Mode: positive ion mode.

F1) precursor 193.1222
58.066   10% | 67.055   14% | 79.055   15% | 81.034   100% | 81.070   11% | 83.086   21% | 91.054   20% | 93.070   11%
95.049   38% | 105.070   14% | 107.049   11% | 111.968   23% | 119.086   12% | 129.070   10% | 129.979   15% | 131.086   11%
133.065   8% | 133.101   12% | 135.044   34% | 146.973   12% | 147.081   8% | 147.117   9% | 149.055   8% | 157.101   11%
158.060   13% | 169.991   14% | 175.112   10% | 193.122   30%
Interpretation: The ion is C12H17O2+. Elutes at 324 s.
Candidates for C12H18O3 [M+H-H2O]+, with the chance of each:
- 2-furan-octanoic acid, O=C(O)CCCCCCCc1ccco1 (46%)
- Jasmonic acid, CCC=CCC1C(=O)CCC1CC(=O)O (5%)
- something else (49%)
Fragment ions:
- 67.055 = C5H7+ (loss of C7H10O2)
- 79.055 = C6H7+ (loss of C6H10O2)
- 81.034 = C5H5O+ (loss of C7H12O)
- 81.070 = C6H9+ (loss of C6H8O2)
- 83.086 = C6H11+ (loss of C6H6O2)
- 91.054 = C7H7+ (loss of C5H10O2)
- 93.070 = C7H9+ (loss of C5H8O2)
- 95.049 = C6H7O+ (loss of C6H10O)
- 105.070 = C8H9+ (loss of C4H8O2)
- 107.049 = C7H7O+ (loss of C5H10O)
- 119.086 = C9H11+ (loss of C3H6O2)
- 129.070 = C10H9+ (loss of C2H8O2)
- 131.086 = C10H11+ (loss of C2H6O2)
- 133.065 = C9H9O+ (loss of C3H8O)
- 133.101 = C10H13+ (loss of C2H4O2)
- 135.044 = C8H7O2+ (loss of C4H10)
- 147.081 = C10H11O+ (loss of C2H6O)
- 147.117 = C11H15+ (loss of CH2O2)
- 157.101 = C12H13+ (loss of 2 H2O)
- 175.112 = C12H15O+ (loss of H2O)
- 193.122 = C12H17O2+ precursor

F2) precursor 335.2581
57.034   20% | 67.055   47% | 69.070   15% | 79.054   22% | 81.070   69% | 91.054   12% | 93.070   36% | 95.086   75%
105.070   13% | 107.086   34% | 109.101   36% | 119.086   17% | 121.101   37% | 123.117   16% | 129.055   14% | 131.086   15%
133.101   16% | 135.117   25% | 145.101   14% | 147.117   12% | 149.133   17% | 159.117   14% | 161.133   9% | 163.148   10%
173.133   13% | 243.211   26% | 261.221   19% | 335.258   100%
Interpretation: The ion is C21H35O3+. Elutes at 350 s.
Fragment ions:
- 57.034 = C3H5O+
- 67.055 = C5H7+
- 69.070 = C5H9+
- 79.054 = C6H7+
- 81.070 = C6H9+
- 91.054 = C7H7+
- 93.070 = C7H9+
- 95.086 = C7H11+
- 105.070 = C8H9+
- 107.086 = C8H11+
- 109.101 = C8H13+
- 119.086 = C9H11+
- 121.101 = C9H13+
- 123.117 = C9H15+
- 129.055 = C6H9O3+
- 131.086 = C10H11+
- 133.101 = C10H13+
- 135.117 = C10H15+
- 145.101 = C11H13+ (loss of C10H22O3)
- 147.117 = C11H15+ (loss of C10H20O3)
- 149.133 = C11H17+ (loss of C10H18O3)
- 159.117 = C12H15+ (loss of C9H20O3)
- 161.133 = C12H17+ (loss of C9H18O3)
- 163.148 = C12H19+ (loss of C9H16O3)
- 173.133 = C13H17+ (loss of C8H18O3)
- 243.211 = C18H27+ (loss of C3H8O3)
- 261.221 = C18H29O+ (loss of C3H6O2)
- 335.258 = C21H35O3+ precursor

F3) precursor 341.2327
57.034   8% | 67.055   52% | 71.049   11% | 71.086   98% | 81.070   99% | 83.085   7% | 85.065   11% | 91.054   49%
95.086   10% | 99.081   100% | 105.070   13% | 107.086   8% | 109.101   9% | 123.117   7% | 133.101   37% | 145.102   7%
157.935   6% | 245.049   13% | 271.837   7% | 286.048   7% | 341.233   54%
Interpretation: The ion is C19H33O5+. Another ion of the same compound would help confirm this. Elutes at 327 s.
Fragment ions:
- 57.034 = C3H5O+
- 67.055 = C5H7+
- 71.049 = C4H7O+
- 71.086 = C5H11+
- 81.070 = C6H9+
- 83.085 = C6H11+
- 85.065 = C5H9O+
- 91.054 = C7H7+
- 95.086 = C7H11+
- 99.081 = C6H11O+
- 105.070 = C8H9+
- 107.086 = C8H11+
- 109.101 = C8H13+
- 123.117 = C9H15+
- 133.101 = C10H13+
- 145.102 = C11H13+ (loss of C8H20O5)
- 341.233 = C19H33O5+ precursor

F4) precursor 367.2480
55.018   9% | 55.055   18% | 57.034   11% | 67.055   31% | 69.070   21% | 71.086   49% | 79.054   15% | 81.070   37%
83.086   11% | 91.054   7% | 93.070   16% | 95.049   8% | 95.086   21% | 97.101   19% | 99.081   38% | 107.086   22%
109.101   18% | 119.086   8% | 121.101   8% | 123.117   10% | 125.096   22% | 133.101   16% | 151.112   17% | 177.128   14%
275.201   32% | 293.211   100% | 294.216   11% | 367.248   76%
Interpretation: The ion is C21H35O5+. Elutes at 330 s.
Fragment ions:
- 55.018 = C3H3O+
- 55.055 = C4H7+
- 57.034 = C3H5O+
- 67.055 = C5H7+
- 69.070 = C5H9+
- 71.086 = C5H11+
- 79.054 = C6H7+
- 81.070 = C6H9+
- 83.086 = C6H11+
- 91.054 = C7H7+
- 93.070 = C7H9+
- 95.049 = C6H7O+
- 95.086 = C7H11+
- 97.101 = C7H13+
- 99.081 = C6H11O+
- 107.086 = C8H11+
- 109.101 = C8H13+
- 119.086 = C9H11+
- 121.101 = C9H13+
- 123.117 = C9H15+
- 125.096 = C8H13O+
- 133.101 = C10H13+
- 151.112 = C10H15O+
- 177.128 = C12H17O+ (loss of C9H18O4)
- 275.201 = C18H27O2+ (loss of C3H8O3)
- 293.211 = C18H29O3+ (loss of C3H6O2)
- 367.248 = C21H35O5+ precursor

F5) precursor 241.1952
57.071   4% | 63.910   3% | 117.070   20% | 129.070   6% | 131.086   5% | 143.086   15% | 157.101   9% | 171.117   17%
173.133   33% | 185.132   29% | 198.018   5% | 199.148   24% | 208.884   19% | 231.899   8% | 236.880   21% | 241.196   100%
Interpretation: The ion is C18H25+. Elutes at 336 s.
Fragment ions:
- 57.071 = C4H9+ (loss of C14H16)
- 117.070 = C9H9+ (loss of C9H16)
- 129.070 = C10H9+ (loss of C8H16)
- 131.086 = C10H11+ (loss of C8H14)
- 143.086 = C11H11+ (loss of C7H14)
- 157.101 = C12H13+ (loss of C6H12)
- 171.117 = C13H15+ (loss of C5H10)
- 173.133 = C13H17+ (loss of C5H8)
- 185.132 = C14H17+ (loss of C4H8)
- 199.148 = C15H19+ (loss of C3H6)
- 241.196 = C18H25+ precursor

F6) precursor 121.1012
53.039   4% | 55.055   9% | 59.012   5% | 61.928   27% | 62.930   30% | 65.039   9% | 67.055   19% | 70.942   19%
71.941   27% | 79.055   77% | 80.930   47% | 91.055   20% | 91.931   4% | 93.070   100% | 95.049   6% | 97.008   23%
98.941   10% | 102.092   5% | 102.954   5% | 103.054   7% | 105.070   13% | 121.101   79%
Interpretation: The ion is C9H13+. Elutes at 318 s.
Fragment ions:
- 53.039 = C4H5+ (loss of C5H8)
- 55.055 = C4H7+ (loss of C5H6)
- 65.039 = C5H5+ (loss of C4H8)
- 67.055 = C5H7+ (loss of C4H6)
- 79.055 = C6H7+ (loss of C3H6)
- 91.055 = C7H7+ (loss of C2H6)
- 93.070 = C7H9+ (loss of C2H4)
- 105.070 = C8H9+ (loss of CH4)
- 121.101 = C9H13+ precursor

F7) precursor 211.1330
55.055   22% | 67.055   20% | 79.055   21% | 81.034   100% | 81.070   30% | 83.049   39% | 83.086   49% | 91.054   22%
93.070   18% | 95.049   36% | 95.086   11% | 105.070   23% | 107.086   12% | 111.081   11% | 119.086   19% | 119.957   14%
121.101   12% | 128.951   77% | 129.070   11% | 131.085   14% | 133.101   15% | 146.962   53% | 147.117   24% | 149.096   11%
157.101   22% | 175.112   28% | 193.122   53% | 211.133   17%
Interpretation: Ion C12H19O3+, likely [M+H]+ of C12H18O3; structure open. Elutes at 324 s.
Candidates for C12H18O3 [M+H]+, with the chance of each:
- 2-furan-octanoic acid, O=C(O)CCCCCCCc1ccco1 (44%)
- something else (56%)
Fragment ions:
- 55.055 = C4H7+ (loss of C8H12O3)
- 67.055 = C5H7+ (loss of C7H12O3)
- 79.055 = C6H7+ (loss of C6H12O3)
- 81.034 = C5H5O+ (loss of C7H14O2)
- 81.070 = C6H9+ (loss of C6H10O3)
- 83.049 = C5H7O+ (loss of C7H12O2)
- 83.086 = C6H11+ (loss of C6H8O3)
- 91.054 = C7H7+ (loss of C5H12O3)
- 93.070 = C7H9+ (loss of C5H10O3)
- 95.049 = C6H7O+ (loss of C6H12O2)
- 95.086 = C7H11+ (loss of C5H8O3)
- 105.070 = C8H9+ (loss of C4H10O3)
- 107.086 = C8H11+ (loss of C4H8O3)
- 111.081 = C7H11O+ (loss of C5H8O2)
- 119.086 = C9H11+ (loss of C3H8O3)
- 121.101 = C9H13+ (loss of C3H6O3)
- 129.070 = C10H9+ (loss of C2H10O3)
- 131.085 = C10H11+ (loss of C2H8O3)
- 133.101 = C10H13+ (loss of C2H6O3)
- 147.117 = C11H15+ (loss of CH2O2 + H2O)
- 149.096 = C10H13O+ (loss of C2H6O2)
- 157.101 = C12H13+ (loss of 3 H2O)
- 175.112 = C12H15O+ (loss of 2 H2O)
- 193.122 = C12H17O2+ (loss of H2O)
- 211.133 = C12H19O3+ precursor

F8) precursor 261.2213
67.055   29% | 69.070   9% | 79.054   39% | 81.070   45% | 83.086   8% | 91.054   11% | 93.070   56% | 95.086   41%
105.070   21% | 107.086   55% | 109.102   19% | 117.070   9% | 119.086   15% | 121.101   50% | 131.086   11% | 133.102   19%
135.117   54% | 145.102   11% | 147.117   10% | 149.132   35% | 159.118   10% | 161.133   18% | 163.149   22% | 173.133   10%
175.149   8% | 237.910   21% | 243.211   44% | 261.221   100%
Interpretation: The ion is C18H29O+. Elutes at 335 s.
Fragment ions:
- 67.055 = C5H7+ (loss of C13H22O)
- 69.070 = C5H9+ (loss of C13H20O)
- 79.054 = C6H7+ (loss of C12H22O)
- 81.070 = C6H9+ (loss of C12H20O)
- 83.086 = C6H11+ (loss of C12H18O)
- 91.054 = C7H7+ (loss of C11H22O)
- 93.070 = C7H9+ (loss of C11H20O)
- 95.086 = C7H11+ (loss of C11H18O)
- 105.070 = C8H9+ (loss of C10H20O)
- 107.086 = C8H11+ (loss of C10H18O)
- 109.102 = C8H13+ (loss of C10H16O)
- 117.070 = C9H9+ (loss of C9H20O)
- 119.086 = C9H11+ (loss of C9H18O)
- 121.101 = C9H13+ (loss of C9H16O)
- 131.086 = C10H11+ (loss of C8H18O)
- 133.102 = C10H13+ (loss of C8H16O)
- 135.117 = C10H15+ (loss of C8H14O)
- 145.102 = C11H13+ (loss of C7H16O)
- 147.117 = C11H15+ (loss of C7H14O)
- 149.132 = C11H17+ (loss of C7H12O)
- 159.118 = C12H15+ (loss of C6H14O)
- 161.133 = C12H17+ (loss of C6H12O)
- 163.149 = C12H19+ (loss of C6H10O)
- 173.133 = C13H17+ (loss of C5H12O)
- 175.149 = C13H19+ (loss of C5H10O)
- 243.211 = C18H27+ (loss of H2O)
- 261.221 = C18H29O+ precursor

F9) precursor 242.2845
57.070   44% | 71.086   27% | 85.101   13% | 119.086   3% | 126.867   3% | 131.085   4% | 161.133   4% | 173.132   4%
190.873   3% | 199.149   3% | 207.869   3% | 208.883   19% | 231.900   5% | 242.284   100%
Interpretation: The ion is C16H36N+. Elutes at 345 s.
Fragment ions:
- 57.070 = C4H9+ (loss of C12H27N)
- 71.086 = C5H11+ (loss of C11H25N)
- 85.101 = C6H13+ (loss of C10H23N)
- 242.284 = C16H36N+ precursor

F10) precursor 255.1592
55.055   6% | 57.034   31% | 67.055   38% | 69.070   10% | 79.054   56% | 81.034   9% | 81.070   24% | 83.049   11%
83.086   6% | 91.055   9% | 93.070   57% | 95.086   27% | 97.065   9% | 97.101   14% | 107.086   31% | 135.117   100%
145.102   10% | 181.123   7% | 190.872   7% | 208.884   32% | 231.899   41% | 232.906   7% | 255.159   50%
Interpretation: The ion is C14H23O4+. Elutes at 326 s.
Fragment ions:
- 55.055 = C4H7+
- 57.034 = C3H5O+ (loss of C11H18O3)
- 67.055 = C5H7+ (loss of C9H16O4)
- 69.070 = C5H9+ (loss of C9H14O4)
- 79.054 = C6H7+ (loss of C8H16O4)
- 81.034 = C5H5O+ (loss of C9H18O3)
- 81.070 = C6H9+ (loss of C8H14O4)
- 83.049 = C5H7O+ (loss of C9H16O3)
- 83.086 = C6H11+ (loss of C8H12O4)
- 91.055 = C7H7+ (loss of C7H16O4)
- 93.070 = C7H9+ (loss of C7H14O4)
- 95.086 = C7H11+ (loss of C7H12O4)
- 97.065 = C6H9O+ (loss of C8H14O3)
- 97.101 = C7H13+ (loss of C7H10O4)
- 107.086 = C8H11+ (loss of C6H12O4)
- 135.117 = C10H15+ (loss of C4H8O4)
- 145.102 = C11H13+ (loss of C3H10O4)
- 181.123 = C11H17O2+ (loss of C3H6O2)
- 255.159 = C14H23O4+ precursor

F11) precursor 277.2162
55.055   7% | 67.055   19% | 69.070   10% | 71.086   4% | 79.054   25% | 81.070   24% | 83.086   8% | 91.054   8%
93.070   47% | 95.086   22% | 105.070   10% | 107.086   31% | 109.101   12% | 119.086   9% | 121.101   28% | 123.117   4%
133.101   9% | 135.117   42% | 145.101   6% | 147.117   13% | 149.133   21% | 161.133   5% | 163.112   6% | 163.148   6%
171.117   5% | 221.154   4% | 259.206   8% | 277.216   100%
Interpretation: The ion is C18H29O2+. Elutes at 349 s.
Fragment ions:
- 55.055 = C4H7+
- 67.055 = C5H7+
- 69.070 = C5H9+
- 71.086 = C5H11+
- 79.054 = C6H7+ (loss of C12H22O2)
- 81.070 = C6H9+ (loss of C12H20O2)
- 83.086 = C6H11+ (loss of C12H18O2)
- 91.054 = C7H7+ (loss of C11H22O2)
- 93.070 = C7H9+ (loss of C11H20O2)
- 95.086 = C7H11+ (loss of C11H18O2)
- 105.070 = C8H9+ (loss of C10H20O2)
- 107.086 = C8H11+ (loss of C10H18O2)
- 109.101 = C8H13+ (loss of C10H16O2)
- 119.086 = C9H11+ (loss of C9H18O2)
- 121.101 = C9H13+ (loss of C9H16O2)
- 123.117 = C9H15+ (loss of C9H14O2)
- 133.101 = C10H13+ (loss of C8H16O2)
- 135.117 = C10H15+ (loss of C8H14O2)
- 145.101 = C11H13+ (loss of C7H16O2)
- 147.117 = C11H15+ (loss of C7H14O2)
- 149.133 = C11H17+ (loss of C7H12O2)
- 161.133 = C12H17+ (loss of C6H12O2)
- 163.112 = C11H15O+ (loss of C7H14O)
- 163.148 = C12H19+ (loss of C6H10O2)
- 221.154 = C14H21O2+ (loss of C4H8)
- 259.206 = C18H27O+ (loss of H2O)
- 277.216 = C18H29O2+ precursor

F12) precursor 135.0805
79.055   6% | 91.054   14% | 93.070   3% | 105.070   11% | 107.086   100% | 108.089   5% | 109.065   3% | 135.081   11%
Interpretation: The ion is C9H11O+. Elutes at 332 s.
Fragment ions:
- 79.055 = C6H7+ (loss of C3H4O)
- 91.054 = C7H7+ (loss of C2H4O)
- 105.070 = C8H9+ (loss of CH2O)
- 107.086 = C8H11+ (loss of CO)
- 135.081 = C9H11O+ precursor

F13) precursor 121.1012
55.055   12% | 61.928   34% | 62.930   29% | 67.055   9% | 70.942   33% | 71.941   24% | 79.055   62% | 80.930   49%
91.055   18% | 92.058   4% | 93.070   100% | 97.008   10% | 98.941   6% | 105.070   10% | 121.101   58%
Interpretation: The ion is C9H13+. Elutes at 348 s.
Fragment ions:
- 55.055 = C4H7+ (loss of C5H6)
- 67.055 = C5H7+ (loss of C4H6)
- 79.055 = C6H7+ (loss of C3H6)
- 91.055 = C7H7+ (loss of C2H6)
- 93.070 = C7H9+ (loss of C2H4)
- 105.070 = C8H9+ (loss of CH4)
- 121.101 = C9H13+ precursor

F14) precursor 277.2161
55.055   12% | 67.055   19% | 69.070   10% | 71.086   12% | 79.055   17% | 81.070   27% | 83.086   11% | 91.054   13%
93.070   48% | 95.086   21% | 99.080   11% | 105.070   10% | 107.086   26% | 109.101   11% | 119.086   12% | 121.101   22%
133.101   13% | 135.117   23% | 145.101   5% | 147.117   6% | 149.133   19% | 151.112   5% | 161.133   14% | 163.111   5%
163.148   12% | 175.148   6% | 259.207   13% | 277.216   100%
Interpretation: The ion is C18H29O2+. Elutes at 311 s.
Fragment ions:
- 55.055 = C4H7+
- 67.055 = C5H7+
- 69.070 = C5H9+
- 71.086 = C5H11+
- 79.055 = C6H7+ (loss of C12H22O2)
- 81.070 = C6H9+ (loss of C12H20O2)
- 83.086 = C6H11+ (loss of C12H18O2)
- 91.054 = C7H7+ (loss of C11H22O2)
- 93.070 = C7H9+ (loss of C11H20O2)
- 95.086 = C7H11+ (loss of C11H18O2)
- 99.080 = C6H11O+ (loss of C12H18O)
- 105.070 = C8H9+ (loss of C10H20O2)
- 107.086 = C8H11+ (loss of C10H18O2)
- 109.101 = C8H13+ (loss of C10H16O2)
- 119.086 = C9H11+ (loss of C9H18O2)
- 121.101 = C9H13+ (loss of C9H16O2)
- 133.101 = C10H13+ (loss of C8H16O2)
- 135.117 = C10H15+ (loss of C8H14O2)
- 145.101 = C11H13+ (loss of C7H16O2)
- 147.117 = C11H15+ (loss of C7H14O2)
- 149.133 = C11H17+ (loss of C7H12O2)
- 151.112 = C10H15O+ (loss of C8H14O)
- 161.133 = C12H17+ (loss of C6H12O2)
- 163.111 = C11H15O+ (loss of C7H14O)
- 163.148 = C12H19+ (loss of C6H10O2)
- 175.148 = C13H19+ (loss of C5H10O2)
- 259.207 = C18H27O+ (loss of H2O)
- 277.216 = C18H29O2+ precursor

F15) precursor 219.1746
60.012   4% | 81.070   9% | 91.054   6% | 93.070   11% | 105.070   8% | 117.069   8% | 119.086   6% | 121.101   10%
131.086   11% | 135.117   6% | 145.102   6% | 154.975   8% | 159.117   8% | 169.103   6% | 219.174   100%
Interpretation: The ion is C15H23O+. Elutes at 339 s.
Fragment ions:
- 81.070 = C6H9+ (loss of C9H14O)
- 91.054 = C7H7+ (loss of C8H16O)
- 93.070 = C7H9+ (loss of C8H14O)
- 105.070 = C8H9+ (loss of C7H14O)
- 117.069 = C9H9+ (loss of C6H14O)
- 119.086 = C9H11+ (loss of C6H12O)
- 121.101 = C9H13+ (loss of C6H10O)
- 131.086 = C10H11+ (loss of C5H12O)
- 135.117 = C10H15+ (loss of C5H8O)
- 145.102 = C11H13+ (loss of C4H10O)
- 159.117 = C12H15+ (loss of C3H8O)
- 219.174 = C15H23O+ precursor

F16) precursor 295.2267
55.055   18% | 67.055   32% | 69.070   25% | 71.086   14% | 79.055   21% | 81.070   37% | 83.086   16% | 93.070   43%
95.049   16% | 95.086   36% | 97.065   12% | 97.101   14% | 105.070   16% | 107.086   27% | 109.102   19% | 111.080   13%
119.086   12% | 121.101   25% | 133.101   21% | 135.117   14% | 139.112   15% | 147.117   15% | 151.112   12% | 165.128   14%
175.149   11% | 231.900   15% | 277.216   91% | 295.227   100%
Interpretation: The ion is C18H31O3+. Elutes at 345 s.
Fragment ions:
- 55.055 = C4H7+
- 67.055 = C5H7+
- 69.070 = C5H9+
- 71.086 = C5H11+
- 79.055 = C6H7+
- 81.070 = C6H9+
- 83.086 = C6H11+
- 93.070 = C7H9+
- 95.049 = C6H7O+
- 95.086 = C7H11+
- 97.065 = C6H9O+ (loss of C12H22O2)
- 97.101 = C7H13+ (loss of C11H18O3)
- 105.070 = C8H9+ (loss of C10H22O3)
- 107.086 = C8H11+ (loss of C10H20O3)
- 109.102 = C8H13+ (loss of C10H18O3)
- 111.080 = C7H11O+ (loss of C11H20O2)
- 119.086 = C9H11+ (loss of C9H20O3)
- 121.101 = C9H13+ (loss of C9H18O3)
- 133.101 = C10H13+ (loss of C8H18O3)
- 135.117 = C10H15+ (loss of C8H16O3)
- 139.112 = C9H15O+ (loss of C9H16O2)
- 147.117 = C11H15+ (loss of C7H16O3)
- 151.112 = C10H15O+ (loss of C8H16O2)
- 165.128 = C11H17O+ (loss of C7H14O2)
- 175.149 = C13H19+ (loss of C5H12O3)
- 277.216 = C18H29O2+ (loss of H2O)
- 295.227 = C18H31O3+ precursor

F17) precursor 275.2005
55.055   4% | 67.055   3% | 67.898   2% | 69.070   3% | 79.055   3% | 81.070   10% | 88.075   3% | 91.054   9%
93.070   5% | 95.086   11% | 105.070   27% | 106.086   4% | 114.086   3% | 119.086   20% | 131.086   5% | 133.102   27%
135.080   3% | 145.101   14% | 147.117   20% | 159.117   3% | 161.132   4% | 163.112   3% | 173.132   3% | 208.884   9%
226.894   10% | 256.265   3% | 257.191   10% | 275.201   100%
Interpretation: The ion is C18H27O2+. Elutes at 319 s.
Fragment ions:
- 55.055 = C4H7+
- 67.055 = C5H7+
- 69.070 = C5H9+
- 79.055 = C6H7+ (loss of C12H20O2)
- 81.070 = C6H9+ (loss of C12H18O2)
- 91.054 = C7H7+ (loss of C11H20O2)
- 93.070 = C7H9+ (loss of C11H18O2)
- 95.086 = C7H11+ (loss of C11H16O2)
- 105.070 = C8H9+ (loss of C10H18O2)
- 119.086 = C9H11+ (loss of C9H16O2)
- 131.086 = C10H11+ (loss of C8H16O2)
- 133.102 = C10H13+ (loss of C8H14O2)
- 135.080 = C9H11O+ (loss of C9H16O)
- 145.101 = C11H13+ (loss of C7H14O2)
- 147.117 = C11H15+ (loss of C7H12O2)
- 159.117 = C12H15+ (loss of C6H12O2)
- 161.132 = C12H17+ (loss of C6H10O2)
- 163.112 = C11H15O+ (loss of C7H12O)
- 173.132 = C13H17+ (loss of C5H10O2)
- 257.191 = C18H25O+ (loss of H2O)
- 275.201 = C18H27O2+ precursor

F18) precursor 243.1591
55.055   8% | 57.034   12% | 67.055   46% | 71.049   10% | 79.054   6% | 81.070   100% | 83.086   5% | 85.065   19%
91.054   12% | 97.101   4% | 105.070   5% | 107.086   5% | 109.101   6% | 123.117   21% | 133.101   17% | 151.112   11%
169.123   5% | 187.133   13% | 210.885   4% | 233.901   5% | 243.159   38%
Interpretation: The ion is C13H23O4+. Elutes at 326 s.
Candidates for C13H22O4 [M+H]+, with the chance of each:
- O=C(CCCCCCCC1CO1)OCC1CO1 (in silico) (8%)
- something else (92%)
Fragment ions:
- 55.055 = C4H7+ (loss of C9H16O4)
- 57.034 = C3H5O+ (loss of C10H18O3)
- 67.055 = C5H7+ (loss of C8H16O4)
- 71.049 = C4H7O+ (loss of C9H16O3)
- 79.054 = C6H7+ (loss of C7H16O4)
- 81.070 = C6H9+ (loss of C7H14O4)
- 83.086 = C6H11+ (loss of C7H12O4)
- 85.065 = C5H9O+ (loss of C8H14O3)
- 91.054 = C7H7+ (loss of C6H16O4)
- 97.101 = C7H13+ (loss of C6H10O4)
- 105.070 = C8H9+ (loss of C5H14O4)
- 107.086 = C8H11+ (loss of C5H12O4)
- 109.101 = C8H13+ (loss of C5H10O4)
- 123.117 = C9H15+ (loss of C4H8O4)
- 133.101 = C10H13+ (loss of C3H10O4)
- 151.112 = C10H15O+ (loss of C3H8O3)
- 169.123 = C10H17O2+ (loss of C3H6O2)
- 187.133 = C10H19O3+ (loss of C3H4O)
- 243.159 = C13H23O4+ precursor

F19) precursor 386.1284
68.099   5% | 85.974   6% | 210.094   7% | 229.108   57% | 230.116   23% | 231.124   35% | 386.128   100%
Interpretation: Ion C18H20N5O3S+, likely [M+H]+ of C18H19N5O3S; structure open. Elutes at 310 s.
Candidates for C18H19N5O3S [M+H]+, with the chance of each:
- Nc1ccc(S(=O)(=O)Nc2nc3ccccc3nc2N2CCOCC2)cc1 (11%)
- something else (89%)
Fragment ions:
- 210.094 = C9H14N4S+•
- 229.108 = C12H13N4O+ (loss of C6H7NO2S)
- 230.116 = C12H14N4O+•
- 231.124 = C12H15N4O+ (loss of C6H5NO2S)
- 386.128 = C18H20N5O3S+ precursor

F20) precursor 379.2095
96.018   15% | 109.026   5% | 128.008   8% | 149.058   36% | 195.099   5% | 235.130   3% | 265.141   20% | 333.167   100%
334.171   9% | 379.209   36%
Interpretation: Ion C19H32NaO6+, likely [M+Na]+ of C19H32O6; structure open. Elutes at 341 s.
Fragment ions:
- 109.026 = C4H6NaO2+
- 149.058 = C7H10NaO2+
- 195.099 = C9H16NaO3+ (loss of C10H16O3)
- 265.141 = C13H22NaO4+ (loss of C6H10O2)
- 333.167 = C17H26NaO5+ (loss of C2H6O)
- 379.209 = C19H32NaO6+ precursor

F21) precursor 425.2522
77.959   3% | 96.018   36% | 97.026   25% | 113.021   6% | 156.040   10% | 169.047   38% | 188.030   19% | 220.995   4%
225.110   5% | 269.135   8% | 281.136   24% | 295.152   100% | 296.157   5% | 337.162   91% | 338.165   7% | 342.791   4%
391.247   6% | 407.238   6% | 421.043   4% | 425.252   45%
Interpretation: Ion C21H38NaO7+, likely [M+Na]+ of C21H38O7; structure open. Elutes at 318 s.
Fragment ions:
- 97.026 = C3H6NaO2+
- 113.021 = C3H6NaO3+
- 169.047 = C6H10NaO4+
- 225.110 = C10H18NaO4+
- 281.136 = C13H22NaO5+ (loss of C8H16O2)
- 295.152 = C14H24NaO5+ (loss of C7H14O2)
- 337.162 = C16H26NaO6+ (loss of C5H12O)
- 425.252 = C21H38NaO7+ precursor

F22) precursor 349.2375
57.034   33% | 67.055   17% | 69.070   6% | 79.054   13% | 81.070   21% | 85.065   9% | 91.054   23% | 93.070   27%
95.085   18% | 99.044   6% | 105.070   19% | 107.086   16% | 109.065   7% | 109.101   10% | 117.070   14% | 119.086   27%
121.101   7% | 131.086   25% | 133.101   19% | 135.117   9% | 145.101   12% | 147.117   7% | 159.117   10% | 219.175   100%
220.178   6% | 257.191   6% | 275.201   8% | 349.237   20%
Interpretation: The ion is C21H33O4+. Elutes at 338 s.
Fragment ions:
- 57.034 = C3H5O+
- 67.055 = C5H7+
- 69.070 = C5H9+
- 79.054 = C6H7+
- 81.070 = C6H9+
- 85.065 = C5H9O+
- 91.054 = C7H7+
- 93.070 = C7H9+
- 95.085 = C7H11+
- 99.044 = C5H7O2+
- 105.070 = C8H9+
- 107.086 = C8H11+
- 109.065 = C7H9O+
- 109.101 = C8H13+
- 117.070 = C9H9+
- 119.086 = C9H11+
- 121.101 = C9H13+
- 131.086 = C10H11+
- 133.101 = C10H13+
- 135.117 = C10H15+
- 145.101 = C11H13+
- 147.117 = C11H15+
- 159.117 = C12H15+ (loss of C9H18O4)
- 219.175 = C15H23O+ (loss of C6H10O3)
- 257.191 = C18H25O+ (loss of C3H8O3)
- 275.201 = C18H27O2+ (loss of C3H6O2)
- 349.237 = C21H33O4+ precursor

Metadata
Sample origin: Mus musculus
Mass spectrometer: Q Exactive
Preparation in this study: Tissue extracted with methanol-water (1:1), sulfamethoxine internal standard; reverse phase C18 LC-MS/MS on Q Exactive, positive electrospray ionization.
Extract: methanol-water (1:1)
Sex: female
Method: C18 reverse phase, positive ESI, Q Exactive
Material: adrenal gland
Dataset: ABX 3D Mouse Plates 17-21
